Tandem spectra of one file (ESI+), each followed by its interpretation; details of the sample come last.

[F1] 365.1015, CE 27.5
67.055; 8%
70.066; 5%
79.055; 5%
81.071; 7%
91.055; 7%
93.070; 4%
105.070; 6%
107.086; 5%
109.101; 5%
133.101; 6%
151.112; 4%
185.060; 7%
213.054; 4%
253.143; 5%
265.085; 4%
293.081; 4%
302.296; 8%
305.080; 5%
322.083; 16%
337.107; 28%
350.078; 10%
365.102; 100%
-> C21H17O6+ fits the precursor and fragments; [M+H]+ of C21H16O6. Structure not assigned.
Fragment ions: 365.102: C21H17O6+ (precursor) | 350.078: C20H14O6+• | 337.107: C20H17O5+ (CO lost) | 322.083: C19H14O5+• | 305.080: C19H13O4+ (C2H4O2 lost) | 293.081: C18H13O4+ (C3H4O2 lost) | 265.085: C17H13O3+ | 213.054: C13H9O3+ | 185.060: C12H9O2+ | 105.070: C8H9+ | 93.070: C7H9+ | 91.055: C7H7+ | 81.071: C6H9+ | 79.055: C6H7+ | 67.055: C5H7+

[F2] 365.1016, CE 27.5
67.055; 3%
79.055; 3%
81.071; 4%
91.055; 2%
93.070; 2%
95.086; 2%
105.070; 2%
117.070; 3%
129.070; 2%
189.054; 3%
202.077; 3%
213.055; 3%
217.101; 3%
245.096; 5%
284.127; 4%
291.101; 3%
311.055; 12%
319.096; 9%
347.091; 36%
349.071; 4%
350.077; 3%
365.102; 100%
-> Ion formula C21H17O6+; adduct and structure open.
Fragment ions: 365.102: C21H17O6+ (precursor) | 349.071: C20H13O6+ (CH4 lost) | 347.091: C21H15O5+ (H2O lost) | 319.096: C20H15O4+ (CH2O2 lost) | 311.055: C17H11O6+ (C4H6 lost) | 291.101: C19H15O3+ (C2H2O3 lost) | 245.096: C18H13O+ | 217.101: C17H13+ | 213.055: C13H9O3+ | 189.054: C11H9O3+ | 129.070: C10H9+ | 117.070: C9H9+ | 105.070: C8H9+ | 93.070: C7H9+ | 91.055: C7H7+ | 81.071: C6H9+ | 79.055: C6H7+ | 67.055: C5H7+

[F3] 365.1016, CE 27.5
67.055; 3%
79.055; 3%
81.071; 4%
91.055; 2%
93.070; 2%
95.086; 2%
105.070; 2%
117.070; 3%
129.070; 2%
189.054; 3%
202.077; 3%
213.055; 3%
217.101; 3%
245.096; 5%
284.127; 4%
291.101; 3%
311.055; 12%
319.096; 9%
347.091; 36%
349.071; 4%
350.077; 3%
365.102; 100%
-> Ion formula C21H17O6+; adduct and structure open.
Fragment ions: 365.102: C21H17O6+ (precursor) | 349.071: C20H13O6+ (CH4 lost) | 347.091: C21H15O5+ (H2O lost) | 319.096: C20H15O4+ (CH2O2 lost) | 311.055: C17H11O6+ (C4H6 lost) | 291.101: C19H15O3+ (C2H2O3 lost) | 245.096: C18H13O+ | 217.101: C17H13+ | 213.055: C13H9O3+ | 189.054: C11H9O3+ | 129.070: C10H9+ | 117.070: C9H9+ | 105.070: C8H9+ | 93.070: C7H9+ | 91.055: C7H7+ | 81.071: C6H9+ | 79.055: C6H7+ | 67.055: C5H7+

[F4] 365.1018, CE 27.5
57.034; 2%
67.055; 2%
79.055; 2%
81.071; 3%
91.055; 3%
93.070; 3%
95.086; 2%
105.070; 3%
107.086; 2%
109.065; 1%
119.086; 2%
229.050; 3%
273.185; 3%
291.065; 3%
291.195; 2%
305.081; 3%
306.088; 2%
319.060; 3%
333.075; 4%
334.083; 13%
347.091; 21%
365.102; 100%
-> Ion formula C21H17O6+; adduct and structure open.
Fragment ions: 365.102: C21H17O6+ (precursor) | 347.091: C21H15O5+ (H2O lost) | 334.083: C20H14O5+• | 333.075: C20H13O5+ (CH4O lost) | 319.060: C19H11O5+ (C2H6O lost) | 305.081: C19H13O4+ (C2H4O2 lost) | 291.065: C18H11O4+ (C3H6O2 lost) | 229.050: C13H9O4+ | 119.086: C9H11+ | 109.065: C7H9O+ | 105.070: C8H9+ | 93.070: C7H9+ | 91.055: C7H7+ | 81.071: C6H9+ | 79.055: C6H7+ | 67.055: C5H7+ | 57.034: C3H5O+

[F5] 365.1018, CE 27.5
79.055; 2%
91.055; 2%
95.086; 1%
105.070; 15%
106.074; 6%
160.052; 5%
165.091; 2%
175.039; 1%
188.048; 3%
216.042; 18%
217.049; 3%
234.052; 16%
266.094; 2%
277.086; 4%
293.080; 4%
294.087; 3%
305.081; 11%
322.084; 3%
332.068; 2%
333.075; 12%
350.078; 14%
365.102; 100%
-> C21H17O6+; most likely C21H16O6 as [M+H]+. No structure assigned.
Fragment ions: 365.102: C21H17O6+ (precursor) | 350.078: C20H14O6+• | 333.075: C20H13O5+ (CH4O lost) | 332.068: C20H12O5+• | 322.084: C19H14O5+• | 305.081: C19H13O4+ (C2H4O2 lost) | 293.080: C18H13O4+ (C3H4O2 lost) | 277.086: C18H13O3+ (C3H4O3 lost) | 266.094: C17H14O3+• | 234.052: C12H10O5+• | 217.049: C12H9O4+ | 216.042: C12H8O4+• | 188.048: C11H8O3+• | 175.039: C10H7O3+ | 160.052: C10H8O2+• | 105.070: C8H9+ | 91.055: C7H7+ | 79.055: C6H7+

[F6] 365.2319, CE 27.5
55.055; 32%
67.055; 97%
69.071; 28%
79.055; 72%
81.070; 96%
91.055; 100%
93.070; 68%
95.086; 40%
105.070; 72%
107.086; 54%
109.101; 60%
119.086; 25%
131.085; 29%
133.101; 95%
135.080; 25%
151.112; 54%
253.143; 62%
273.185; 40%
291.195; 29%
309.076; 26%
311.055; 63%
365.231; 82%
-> Ion formula C21H33O5+; adduct and structure open.
Fragment ions: 365.231: C21H33O5+ (precursor) | 291.195: C18H27O3+ (C3H6O2 lost) | 273.185: C18H25O2+ (C3H8O3 lost) | 253.143: C14H21O4+ | 151.112: C10H15O+ | 135.080: C9H11O+ | 133.101: C10H13+ | 131.085: C10H11+ | 119.086: C9H11+ | 109.101: C8H13+ | 107.086: C8H11+ | 105.070: C8H9+ | 95.086: C7H11+ | 93.070: C7H9+ | 91.055: C7H7+ | 81.070: C6H9+ | 79.055: C6H7+ | 69.071: C5H9+ | 67.055: C5H7+ | 55.055: C4H7+

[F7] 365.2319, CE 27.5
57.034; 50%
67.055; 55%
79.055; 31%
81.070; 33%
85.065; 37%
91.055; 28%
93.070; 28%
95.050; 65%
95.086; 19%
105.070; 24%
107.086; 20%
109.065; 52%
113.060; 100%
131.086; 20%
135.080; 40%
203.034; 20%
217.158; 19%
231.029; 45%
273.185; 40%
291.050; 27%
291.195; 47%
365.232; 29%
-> Ion formula C21H33O5+; adduct and structure open.
Fragment ions: 365.232: C21H33O5+ (precursor) | 291.195: C18H27O3+ (C3H6O2 lost) | 273.185: C18H25O2+ (C3H8O3 lost) | 217.158: C15H21O+ | 135.080: C9H11O+ | 131.086: C10H11+ | 113.060: C6H9O2+ | 109.065: C7H9O+ | 107.086: C8H11+ | 105.070: C8H9+ | 95.086: C7H11+ | 95.050: C6H7O+ | 93.070: C7H9+ | 91.055: C7H7+ | 85.065: C5H9O+ | 81.070: C6H9+ | 79.055: C6H7+ | 67.055: C5H7+ | 57.034: C3H5O+

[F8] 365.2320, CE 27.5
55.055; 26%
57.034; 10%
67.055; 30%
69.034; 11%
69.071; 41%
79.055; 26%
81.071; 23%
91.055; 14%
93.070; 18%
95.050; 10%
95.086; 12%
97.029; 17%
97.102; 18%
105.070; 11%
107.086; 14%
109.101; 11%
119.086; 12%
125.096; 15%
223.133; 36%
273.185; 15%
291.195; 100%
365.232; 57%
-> Ion formula C21H33O5+; adduct and structure open.
Fragment ions: 365.232: C21H33O5+ (precursor) | 291.195: C18H27O3+ (C3H6O2 lost) | 273.185: C18H25O2+ (C3H8O3 lost) | 223.133: C13H19O3+ | 125.096: C8H13O+ | 119.086: C9H11+ | 109.101: C8H13+ | 107.086: C8H11+ | 105.070: C8H9+ | 97.102: C7H13+ | 97.029: C5H5O2+ | 95.086: C7H11+ | 95.050: C6H7O+ | 93.070: C7H9+ | 91.055: C7H7+ | 81.071: C6H9+ | 79.055: C6H7+ | 69.071: C5H9+ | 69.034: C4H5O+ | 67.055: C5H7+ | 57.034: C3H5O+ | 55.055: C4H7+

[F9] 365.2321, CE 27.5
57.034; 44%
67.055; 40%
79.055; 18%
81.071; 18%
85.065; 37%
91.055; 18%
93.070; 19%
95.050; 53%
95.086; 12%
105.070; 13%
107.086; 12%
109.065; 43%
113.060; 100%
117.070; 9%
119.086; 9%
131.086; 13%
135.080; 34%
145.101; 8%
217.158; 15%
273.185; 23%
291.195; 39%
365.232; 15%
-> Ion formula C21H33O5+; adduct and structure open.
Fragment ions: 365.232: C21H33O5+ (precursor) | 291.195: C18H27O3+ (C3H6O2 lost) | 273.185: C18H25O2+ (C3H8O3 lost) | 217.158: C15H21O+ | 145.101: C11H13+ | 135.080: C9H11O+ | 131.086: C10H11+ | 119.086: C9H11+ | 117.070: C9H9+ | 113.060: C6H9O2+ | 109.065: C7H9O+ | 107.086: C8H11+ | 105.070: C8H9+ | 95.086: C7H11+ | 95.050: C6H7O+ | 93.070: C7H9+ | 91.055: C7H7+ | 85.065: C5H9O+ | 81.071: C6H9+ | 79.055: C6H7+ | 67.055: C5H7+ | 57.034: C3H5O+

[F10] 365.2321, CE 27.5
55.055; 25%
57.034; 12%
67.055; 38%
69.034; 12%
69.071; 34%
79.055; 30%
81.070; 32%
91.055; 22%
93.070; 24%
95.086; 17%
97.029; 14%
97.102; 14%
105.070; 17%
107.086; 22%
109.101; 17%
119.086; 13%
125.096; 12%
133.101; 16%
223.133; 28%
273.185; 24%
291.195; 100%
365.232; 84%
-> Ion formula C21H33O5+; adduct and structure open.
Fragment ions: 365.232: C21H33O5+ (precursor) | 291.195: C18H27O3+ (C3H6O2 lost) | 273.185: C18H25O2+ (C3H8O3 lost) | 223.133: C13H19O3+ | 133.101: C10H13+ | 125.096: C8H13O+ | 119.086: C9H11+ | 109.101: C8H13+ | 107.086: C8H11+ | 105.070: C8H9+ | 97.102: C7H13+ | 97.029: C5H5O2+ | 95.086: C7H11+ | 93.070: C7H9+ | 91.055: C7H7+ | 81.070: C6H9+ | 79.055: C6H7+ | 69.071: C5H9+ | 69.034: C4H5O+ | 67.055: C5H7+ | 57.034: C3H5O+ | 55.055: C4H7+

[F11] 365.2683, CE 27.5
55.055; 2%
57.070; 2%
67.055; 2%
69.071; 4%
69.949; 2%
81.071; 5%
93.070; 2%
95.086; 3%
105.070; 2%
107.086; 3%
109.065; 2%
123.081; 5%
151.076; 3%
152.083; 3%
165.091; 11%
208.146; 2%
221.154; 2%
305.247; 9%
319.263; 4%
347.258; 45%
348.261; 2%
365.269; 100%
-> Ion formula C22H37O4+; adduct and structure open.
Fragment ions: 365.269: C22H37O4+ (precursor) | 347.258: C22H35O3+ (H2O lost) | 319.263: C21H35O2+ (CH2O2 lost) | 305.247: C20H33O2+ (C2H4O2 lost) | 221.154: C14H21O2+ | 165.091: C10H13O2+ | 151.076: C9H11O2+ | 123.081: C8H11O+ | 109.065: C7H9O+ | 107.086: C8H11+ | 105.070: C8H9+ | 95.086: C7H11+ | 93.070: C7H9+ | 81.071: C6H9+ | 69.071: C5H9+ | 67.055: C5H7+ | 57.070: C4H9+ | 55.055: C4H7+

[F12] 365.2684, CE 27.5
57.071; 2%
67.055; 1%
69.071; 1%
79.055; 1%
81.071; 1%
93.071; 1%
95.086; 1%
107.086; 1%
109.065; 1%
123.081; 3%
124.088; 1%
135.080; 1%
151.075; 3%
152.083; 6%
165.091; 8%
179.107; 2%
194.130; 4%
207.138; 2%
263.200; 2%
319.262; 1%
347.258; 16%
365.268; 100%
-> Ion formula C22H37O4+; adduct and structure open.
Fragment ions: 365.268: C22H37O4+ (precursor) | 347.258: C22H35O3+ (H2O lost) | 319.262: C21H35O2+ (CH2O2 lost) | 263.200: C17H27O2+ | 207.138: C13H19O2+ | 194.130: C12H18O2+• | 179.107: C11H15O2+ | 165.091: C10H13O2+ | 152.083: C9H12O2+• | 151.075: C9H11O2+ | 135.080: C9H11O+ | 123.081: C8H11O+ | 109.065: C7H9O+ | 107.086: C8H11+ | 95.086: C7H11+ | 93.071: C7H9+ | 81.071: C6H9+ | 79.055: C6H7+ | 69.071: C5H9+ | 67.055: C5H7+ | 57.071: C4H9+

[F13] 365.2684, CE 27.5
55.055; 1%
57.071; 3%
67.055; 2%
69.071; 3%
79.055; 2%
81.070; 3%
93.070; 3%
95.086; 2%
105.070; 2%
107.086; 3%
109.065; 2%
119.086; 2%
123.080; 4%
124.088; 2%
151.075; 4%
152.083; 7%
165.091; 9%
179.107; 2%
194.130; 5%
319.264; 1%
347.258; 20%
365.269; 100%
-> Ion formula C22H37O4+; adduct and structure open.
Fragment ions: 365.269: C22H37O4+ (precursor) | 347.258: C22H35O3+ (H2O lost) | 319.264: C21H35O2+ (CH2O2 lost) | 194.130: C12H18O2+• | 179.107: C11H15O2+ | 165.091: C10H13O2+ | 152.083: C9H12O2+• | 151.075: C9H11O2+ | 123.080: C8H11O+ | 119.086: C9H11+ | 109.065: C7H9O+ | 107.086: C8H11+ | 105.070: C8H9+ | 95.086: C7H11+ | 93.070: C7H9+ | 81.070: C6H9+ | 79.055: C6H7+ | 69.071: C5H9+ | 67.055: C5H7+ | 57.071: C4H9+ | 55.055: C4H7+

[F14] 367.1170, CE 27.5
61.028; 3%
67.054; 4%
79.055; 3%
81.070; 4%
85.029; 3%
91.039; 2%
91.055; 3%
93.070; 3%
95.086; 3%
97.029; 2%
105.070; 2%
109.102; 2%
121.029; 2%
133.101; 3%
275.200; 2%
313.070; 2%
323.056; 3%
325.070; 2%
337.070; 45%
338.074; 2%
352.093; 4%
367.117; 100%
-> C21H19O6+; most likely C21H18O6 as [M+H]+. No structure assigned.
Fragment ions: 367.117: C21H19O6+ (precursor) | 337.070: C19H13O6+ (C2H6 lost) | 325.070: C18H13O6+ (C3H6 lost) | 323.056: C18H11O6+ (C3H8 lost) | 313.070: C17H13O6+ (C4H6 lost) | 133.101: C10H13+ | 121.029: C7H5O2+ | 105.070: C8H9+ | 97.029: C5H5O2+ | 95.086: C7H11+ | 93.070: C7H9+ | 91.055: C7H7+ | 91.039: C3H7O3+ | 85.029: C4H5O2+ | 81.070: C6H9+ | 79.055: C6H7+ | 67.054: C5H7+ | 61.028: C2H5O2+

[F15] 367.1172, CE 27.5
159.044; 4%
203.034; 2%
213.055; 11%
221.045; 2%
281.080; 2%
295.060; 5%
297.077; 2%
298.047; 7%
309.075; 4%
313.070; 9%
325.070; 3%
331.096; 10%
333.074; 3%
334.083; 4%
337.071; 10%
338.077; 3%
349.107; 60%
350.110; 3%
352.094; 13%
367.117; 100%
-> Ion formula C21H19O6+; adduct and structure open.
Fragment ions: 367.117: C21H19O6+ (precursor) | 352.094: C20H16O6+• | 349.107: C21H17O5+ (H2O lost) | 337.071: C19H13O6+ (C2H6 lost) | 331.096: C21H15O4+ (2 H2O lost) | 325.070: C18H13O6+ (C3H6 lost) | 313.070: C17H13O6+ (C4H6 lost) | 298.047: C16H10O6+• | 295.060: C17H11O5+ (C4H8O lost) | 281.080: C17H13O4+ (C4H6O2 lost) | 213.055: C13H9O3+ | 159.044: C10H7O2+

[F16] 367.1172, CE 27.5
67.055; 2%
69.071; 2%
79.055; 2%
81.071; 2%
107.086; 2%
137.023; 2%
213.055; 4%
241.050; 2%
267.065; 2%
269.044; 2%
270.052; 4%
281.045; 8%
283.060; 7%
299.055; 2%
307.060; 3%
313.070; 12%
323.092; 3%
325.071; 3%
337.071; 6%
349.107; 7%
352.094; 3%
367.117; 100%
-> Ion formula C21H19O6+; adduct and structure open.
Fragment ions: 367.117: C21H19O6+ (precursor) | 352.094: C20H16O6+• | 349.107: C21H17O5+ (H2O lost) | 337.071: C19H13O6+ (C2H6 lost) | 325.071: C18H13O6+ (C3H6 lost) | 323.092: C19H15O5+ (C2H4O lost) | 313.070: C17H13O6+ (C4H6 lost) | 307.060: C18H11O5+ (C3H8O lost) | 299.055: C16H11O6+ (C5H8 lost) | 283.060: C16H11O5+ (C5H8O lost) | 281.045: C16H9O5+ (C5H10O lost) | 270.052: C15H10O5+• | 269.044: C15H9O5+ (C6H10O lost) | 267.065: C16H11O4+ | 241.050: C14H9O4+ | 213.055: C13H9O3+ | 137.023: C7H5O3+ | 107.086: C8H11+ | 81.071: C6H9+ | 79.055: C6H7+ | 69.071: C5H9+ | 67.055: C5H7+

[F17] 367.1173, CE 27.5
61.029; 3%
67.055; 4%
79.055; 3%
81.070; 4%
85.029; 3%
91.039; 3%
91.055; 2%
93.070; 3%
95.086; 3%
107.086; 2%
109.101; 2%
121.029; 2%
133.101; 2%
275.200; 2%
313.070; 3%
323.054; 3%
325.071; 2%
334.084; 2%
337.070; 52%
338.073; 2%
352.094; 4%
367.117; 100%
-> C21H19O6+; most likely C21H18O6 as [M+H]+. No structure assigned.
Fragment ions: 367.117: C21H19O6+ (precursor) | 337.070: C19H13O6+ (C2H6 lost) | 325.071: C18H13O6+ (C3H6 lost) | 323.054: C18H11O6+ (C3H8 lost) | 133.101: C10H13+ | 121.029: C7H5O2+ | 107.086: C8H11+ | 95.086: C7H11+ | 93.070: C7H9+ | 91.055: C7H7+ | 91.039: C3H7O3+ | 85.029: C4H5O2+ | 81.070: C6H9+ | 79.055: C6H7+ | 67.055: C5H7+ | 61.029: C2H5O2+

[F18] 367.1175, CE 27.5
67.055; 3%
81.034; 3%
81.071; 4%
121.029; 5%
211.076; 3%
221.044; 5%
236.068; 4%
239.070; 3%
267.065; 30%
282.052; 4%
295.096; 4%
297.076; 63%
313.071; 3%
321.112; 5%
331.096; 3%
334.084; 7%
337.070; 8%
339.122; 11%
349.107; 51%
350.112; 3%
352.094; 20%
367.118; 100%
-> Ion formula C21H19O6+; adduct and structure open.
Fragment ions: 367.118: C21H19O6+ (precursor) | 352.094: C20H16O6+• | 349.107: C21H17O5+ (H2O lost) | 339.122: C20H19O5+ (CO lost) | 337.070: C19H13O6+ (C2H6 lost) | 334.084: C20H14O5+• | 331.096: C21H15O4+ (2 H2O lost) | 321.112: C20H17O4+ (CH2O2 lost) | 313.071: C17H13O6+ (C4H6 lost) | 297.076: C17H13O5+ (C4H6O lost) | 295.096: C18H15O4+ (C3H4O2 lost) | 267.065: C16H11O4+ | 239.070: C15H11O3+ | 221.044: C11H9O5+ | 211.076: C14H11O2+ | 121.029: C7H5O2+ | 81.071: C6H9+ | 81.034: C5H5O+ | 67.055: C5H7+

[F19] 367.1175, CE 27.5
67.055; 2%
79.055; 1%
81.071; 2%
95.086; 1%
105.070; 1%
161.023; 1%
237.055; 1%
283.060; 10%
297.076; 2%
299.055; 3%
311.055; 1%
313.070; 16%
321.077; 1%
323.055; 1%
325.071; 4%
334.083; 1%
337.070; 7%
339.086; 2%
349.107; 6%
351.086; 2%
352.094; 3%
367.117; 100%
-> Ion formula C21H19O6+; adduct and structure open.
Fragment ions: 367.117: C21H19O6+ (precursor) | 352.094: C20H16O6+• | 351.086: C20H15O6+ (CH4 lost) | 349.107: C21H17O5+ (H2O lost) | 339.086: C19H15O6+ (C2H4 lost) | 337.070: C19H13O6+ (C2H6 lost) | 325.071: C18H13O6+ (C3H6 lost) | 323.055: C18H11O6+ (C3H8 lost) | 321.077: C19H13O5+ (C2H6O lost) | 313.070: C17H13O6+ (C4H6 lost) | 311.055: C17H11O6+ (C4H8 lost) | 299.055: C16H11O6+ (C5H8 lost) | 297.076: C17H13O5+ (C4H6O lost) | 283.060: C16H11O5+ (C5H8O lost) | 237.055: C15H9O3+ | 161.023: C9H5O3+ | 105.070: C8H9+ | 95.086: C7H11+ | 81.071: C6H9+ | 79.055: C6H7+ | 67.055: C5H7+

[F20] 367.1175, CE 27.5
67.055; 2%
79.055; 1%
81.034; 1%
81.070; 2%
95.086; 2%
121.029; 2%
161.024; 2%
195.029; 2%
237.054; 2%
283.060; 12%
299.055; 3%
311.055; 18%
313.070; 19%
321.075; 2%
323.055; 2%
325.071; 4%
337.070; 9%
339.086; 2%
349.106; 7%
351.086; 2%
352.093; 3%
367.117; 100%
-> Ion formula C21H19O6+; adduct and structure open.
Fragment ions: 367.117: C21H19O6+ (precursor) | 351.086: C20H15O6+ (CH4 lost) | 349.106: C21H17O5+ (H2O lost) | 339.086: C19H15O6+ (C2H4 lost) | 337.070: C19H13O6+ (C2H6 lost) | 325.071: C18H13O6+ (C3H6 lost) | 323.055: C18H11O6+ (C3H8 lost) | 321.075: C19H13O5+ (C2H6O lost) | 313.070: C17H13O6+ (C4H6 lost) | 311.055: C17H11O6+ (C4H8 lost) | 299.055: C16H11O6+ (C5H8 lost) | 283.060: C16H11O5+ (C5H8O lost) | 195.029: C9H7O5+ | 161.024: C9H5O3+ | 121.029: C7H5O2+ | 95.086: C7H11+ | 81.070: C6H9+ | 81.034: C5H5O+ | 79.055: C6H7+ | 67.055: C5H7+

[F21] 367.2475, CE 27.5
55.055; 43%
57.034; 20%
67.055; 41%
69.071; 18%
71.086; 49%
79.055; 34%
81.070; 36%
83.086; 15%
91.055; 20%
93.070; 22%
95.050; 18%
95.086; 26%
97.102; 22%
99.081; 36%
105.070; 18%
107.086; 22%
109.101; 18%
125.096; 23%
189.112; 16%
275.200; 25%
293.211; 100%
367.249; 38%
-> Ion formula C21H35O5+; adduct and structure open.
Fragment ions: 367.249: C21H35O5+ (precursor) | 293.211: C18H29O3+ (C3H6O2 lost) | 275.200: C18H27O2+ (C3H8O3 lost) | 189.112: C9H17O4+ | 125.096: C8H13O+ | 109.101: C8H13+ | 107.086: C8H11+ | 105.070: C8H9+ | 99.081: C6H11O+ | 97.102: C7H13+ | 95.086: C7H11+ | 95.050: C6H7O+ | 93.070: C7H9+ | 91.055: C7H7+ | 83.086: C6H11+ | 81.070: C6H9+ | 79.055: C6H7+ | 71.086: C5H11+ | 69.071: C5H9+ | 67.055: C5H7+ | 57.034: C3H5O+ | 55.055: C4H7+

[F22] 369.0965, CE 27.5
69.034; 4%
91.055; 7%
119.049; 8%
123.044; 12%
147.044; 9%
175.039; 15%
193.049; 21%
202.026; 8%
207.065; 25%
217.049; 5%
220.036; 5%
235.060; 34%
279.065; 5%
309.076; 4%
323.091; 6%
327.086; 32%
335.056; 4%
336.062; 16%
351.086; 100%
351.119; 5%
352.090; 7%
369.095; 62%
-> Not annotated.

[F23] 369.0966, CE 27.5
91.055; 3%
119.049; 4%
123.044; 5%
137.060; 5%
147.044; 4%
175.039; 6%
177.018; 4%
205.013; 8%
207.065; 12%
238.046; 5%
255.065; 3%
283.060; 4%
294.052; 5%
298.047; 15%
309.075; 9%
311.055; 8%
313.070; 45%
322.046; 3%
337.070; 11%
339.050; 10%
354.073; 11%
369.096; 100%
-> C20H17O7+; most likely C20H16O7 as [M+H]+. No structure assigned.
Fragment ions: 369.096: C20H17O7+ (precursor) | 354.073: C19H14O7+• | 339.050: C18H11O7+ (C2H6 lost) | 337.070: C19H13O6+ (CH4O lost) | 313.070: C17H13O6+ (C3H4O lost) | 311.055: C17H11O6+ (C3H6O lost) | 309.075: C18H13O5+ (C2H4O2 lost) | 298.047: C16H10O6+• | 294.052: C17H10O5+• | 283.060: C16H11O5+ (C4H6O2 lost) | 255.065: C15H11O4+ | 207.065: C11H11O4+ | 177.018: C9H5O4+ | 175.039: C10H7O3+ | 147.044: C9H7O2+ | 137.060: C8H9O2+ | 123.044: C7H7O2+ | 119.049: C8H7O+ | 91.055: C7H7+

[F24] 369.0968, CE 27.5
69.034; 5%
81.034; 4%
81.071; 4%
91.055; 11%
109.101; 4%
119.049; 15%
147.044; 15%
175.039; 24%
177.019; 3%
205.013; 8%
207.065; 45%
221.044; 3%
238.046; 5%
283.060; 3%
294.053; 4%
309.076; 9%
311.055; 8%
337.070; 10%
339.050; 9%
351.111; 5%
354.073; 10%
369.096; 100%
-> Ion formula probably C20H17O7+.
Fragment ions: 369.096: C20H17O7+ (precursor) | 354.073: C19H14O7+• | 339.050: C18H11O7+ (C2H6 lost) | 337.070: C19H13O6+ (CH4O lost) | 311.055: C17H11O6+ (C3H6O lost) | 309.076: C18H13O5+ (C2H4O2 lost) | 283.060: C16H11O5+ (C4H6O2 lost) | 238.046: C11H10O6+• | 221.044: C11H9O5+ | 207.065: C11H11O4+ | 177.019: C9H5O4+ | 175.039: C10H7O3+ | 147.044: C9H7O2+ | 119.049: C8H7O+ | 91.055: C7H7+ | 81.071: C6H9+ | 81.034: C5H5O+ | 69.034: C4H5O+

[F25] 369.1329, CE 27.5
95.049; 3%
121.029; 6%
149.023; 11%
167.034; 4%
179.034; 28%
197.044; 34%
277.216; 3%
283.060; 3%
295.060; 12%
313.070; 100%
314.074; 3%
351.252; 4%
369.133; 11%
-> C21H21O6+; most likely C21H20O6 as [M+H]+. No structure assigned.
Fragment ions: 369.133: C21H21O6+ (precursor) | 313.070: C17H13O6+ (C4H8 lost) | 295.060: C17H11O5+ (C4H10O lost) | 197.044: C9H9O5+ | 179.034: C9H7O4+ | 167.034: C8H7O4+ | 149.023: C8H5O3+ | 121.029: C7H5O2+
Structure candidates for C21H20O6 [M+H]+, most likely first: 0.41 7-O-Methylluteone, COc1cc2occ(-c3ccc(O)cc3O)c(=O)c2c(O)c1CC=C(C)C | 0.59 not listed

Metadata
Species named by the depositors: Ormosia hosiei
Acquired on: Q Exactive
Dataset: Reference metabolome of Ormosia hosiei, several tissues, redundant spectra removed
